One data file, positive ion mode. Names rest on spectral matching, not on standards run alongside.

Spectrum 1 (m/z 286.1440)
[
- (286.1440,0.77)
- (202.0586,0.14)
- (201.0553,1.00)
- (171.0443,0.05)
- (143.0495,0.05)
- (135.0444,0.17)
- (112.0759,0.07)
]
[M+H]+, C17H19NO3, O=C(C=CC=Cc1ccc2c(c1)OCO2)N1CCCCC1, Piperine [level 2]. Belongs to Alkaloids and derivatives. Retention 4.6 min.
Fragment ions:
286.1440 C17H20NO3+ (precursor)
201.0553 C12H9O3+ loss of C5H11N
171.0443 C11H7O2+
143.0495 C10H7O+
135.0444 C8H7O2+
112.0759 C6H10NO+

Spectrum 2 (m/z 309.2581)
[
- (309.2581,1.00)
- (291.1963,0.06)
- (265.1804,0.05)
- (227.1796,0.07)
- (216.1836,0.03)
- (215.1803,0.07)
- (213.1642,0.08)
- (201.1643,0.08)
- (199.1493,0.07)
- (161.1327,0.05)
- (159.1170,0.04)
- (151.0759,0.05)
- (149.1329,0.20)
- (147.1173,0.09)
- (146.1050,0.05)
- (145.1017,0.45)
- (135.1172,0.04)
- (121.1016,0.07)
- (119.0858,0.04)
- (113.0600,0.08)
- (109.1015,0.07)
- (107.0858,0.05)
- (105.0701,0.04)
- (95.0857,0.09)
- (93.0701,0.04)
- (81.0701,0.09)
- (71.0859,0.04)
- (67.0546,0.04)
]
Ion formula C23H33+; adduct and structure open. May be an in-source fragment. Retention 4.7 min.
Fragment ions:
309.2581 C23H33+ (precursor)
227.1796 C17H23+ loss of C6H10
215.1803 C16H23+ loss of C7H10
213.1642 C16H21+ loss of C7H12
201.1643 C15H21+
199.1493 C15H19+
161.1327 C12H17+
159.1170 C12H15+
149.1329 C11H17+
147.1173 C11H15+
145.1017 C11H13+
135.1172 C10H15+
121.1016 C9H13+
119.0858 C9H11+
109.1015 C8H13+
107.0858 C8H11+
105.0701 C8H9+
95.0857 C7H11+
93.0701 C7H9+
81.0701 C6H9+
71.0859 C5H11+
67.0546 C5H7+

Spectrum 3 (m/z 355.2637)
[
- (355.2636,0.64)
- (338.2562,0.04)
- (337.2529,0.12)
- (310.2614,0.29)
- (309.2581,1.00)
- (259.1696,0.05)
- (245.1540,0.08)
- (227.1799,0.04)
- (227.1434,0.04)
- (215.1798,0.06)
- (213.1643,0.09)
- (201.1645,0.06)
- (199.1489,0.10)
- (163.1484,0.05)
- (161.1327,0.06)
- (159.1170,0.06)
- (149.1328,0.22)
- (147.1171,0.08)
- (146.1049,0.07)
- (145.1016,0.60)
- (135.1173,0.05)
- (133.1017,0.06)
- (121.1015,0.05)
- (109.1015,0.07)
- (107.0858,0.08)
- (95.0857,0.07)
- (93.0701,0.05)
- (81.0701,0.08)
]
Ion formula C24H35O2+; adduct and structure open. Class: Steroids and steroid derivatives. Retention 4.7 min.
Fragment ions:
355.2636 C24H35O2+ (precursor)
337.2529 C24H33O+ loss of H2O
309.2581 C23H33+ loss of CH2O2
259.1696 C17H23O2+ loss of C7H12
245.1540 C16H21O2+
227.1799 C17H23+
227.1434 C16H19O+
215.1798 C16H23+
213.1643 C16H21+
201.1645 C15H21+
199.1489 C15H19+
163.1484 C12H19+
161.1327 C12H17+
159.1170 C12H15+
149.1328 C11H17+
147.1171 C11H15+
145.1016 C11H13+
135.1173 C10H15+
133.1017 C10H13+
121.1015 C9H13+
109.1015 C8H13+
107.0858 C8H11+
95.0857 C7H11+
93.0701 C7H9+
81.0701 C6H9+

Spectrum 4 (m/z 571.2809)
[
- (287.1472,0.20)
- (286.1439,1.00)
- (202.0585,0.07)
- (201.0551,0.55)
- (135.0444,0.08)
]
Ion formula C34H39N2O6+; adduct and structure open. Class: Benzodioxoles. Retention 4.6 min.
Fragment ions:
286.1439 C17H20NO3+
201.0551 C12H9O3+
135.0444 C8H7O2+

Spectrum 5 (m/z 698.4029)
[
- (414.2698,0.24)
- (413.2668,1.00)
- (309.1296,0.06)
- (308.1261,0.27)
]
Not annotated. Retention 4.7 min.

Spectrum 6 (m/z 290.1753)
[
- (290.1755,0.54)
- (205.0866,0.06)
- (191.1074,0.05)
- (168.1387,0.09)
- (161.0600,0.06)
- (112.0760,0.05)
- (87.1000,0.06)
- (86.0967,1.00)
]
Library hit: Tetrahydropiperine; C17H23NO3; [M+H]+; O=C(CCCCc1ccc2c(c1)OCO2)N1CCCCC1. Belongs to Organoheterocyclic compounds / Benzodioxoles. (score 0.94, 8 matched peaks). Retention 4.7 min.
Fragment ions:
290.1755 C17H24NO3+ (precursor)
205.0866 C12H13O3+ loss of C5H11N
168.1387 C10H18NO+
161.0600 C10H9O2+
112.0760 C6H10NO+
86.0967 C5H12N+

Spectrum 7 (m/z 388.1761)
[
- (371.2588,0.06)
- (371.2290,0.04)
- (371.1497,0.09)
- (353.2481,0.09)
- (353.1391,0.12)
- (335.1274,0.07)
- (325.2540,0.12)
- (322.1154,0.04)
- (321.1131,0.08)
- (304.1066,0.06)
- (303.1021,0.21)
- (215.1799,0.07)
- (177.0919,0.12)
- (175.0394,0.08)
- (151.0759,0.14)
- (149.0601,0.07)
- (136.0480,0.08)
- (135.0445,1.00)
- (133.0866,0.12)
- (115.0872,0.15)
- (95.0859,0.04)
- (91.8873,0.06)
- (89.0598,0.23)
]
Likely formula C21H22O6 ([M+NH4]+, ion C21H26NO6+). Class: Furanoid lignans. Retention 4.6 min.
Possible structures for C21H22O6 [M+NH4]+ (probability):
Kusunokinin, COc1ccc(CC2COC(=O)C2Cc2ccc3c(c2)OCO3)cc1OC, p=49%
COc1ccc(CC2C(=O)OCC2Cc2ccc3c(c2)OCO3)cc1OC, p=3%
none of these, p=48%
Fragment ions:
371.1497 C21H23O6+ loss of NH3
353.1391 C21H21O5+ loss of H2O + NH3
321.1131 C20H17O4+ loss of CH9NO2
303.1021 C20H15O3+ loss of CH11NO3
215.1799 C16H23+
177.0919 C11H13O2+
175.0394 C10H7O3+
151.0759 C9H11O2+
149.0601 C9H9O2+
135.0445 C8H7O2+
95.0859 C7H11+

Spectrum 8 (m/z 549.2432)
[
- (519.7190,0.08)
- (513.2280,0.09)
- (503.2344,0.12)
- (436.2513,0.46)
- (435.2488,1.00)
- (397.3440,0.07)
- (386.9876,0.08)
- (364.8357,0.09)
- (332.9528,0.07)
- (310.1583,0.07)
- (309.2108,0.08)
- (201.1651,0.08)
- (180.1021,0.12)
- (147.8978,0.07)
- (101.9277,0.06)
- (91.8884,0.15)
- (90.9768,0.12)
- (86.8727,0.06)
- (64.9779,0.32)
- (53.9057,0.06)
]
No confident match or formula. Retention 4.7 min.

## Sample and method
Organism or sample type: Homo sapiens
Mass spectrometer: Q Exactive
Study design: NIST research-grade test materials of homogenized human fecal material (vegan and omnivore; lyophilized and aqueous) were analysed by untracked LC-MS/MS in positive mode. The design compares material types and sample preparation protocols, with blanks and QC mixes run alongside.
Run details: material form: aqueous; method: Q Exactive, C18 reverse phase, positive mode; extract: methanol-water (1:1); material: feces; treatment: vegan diet
Study: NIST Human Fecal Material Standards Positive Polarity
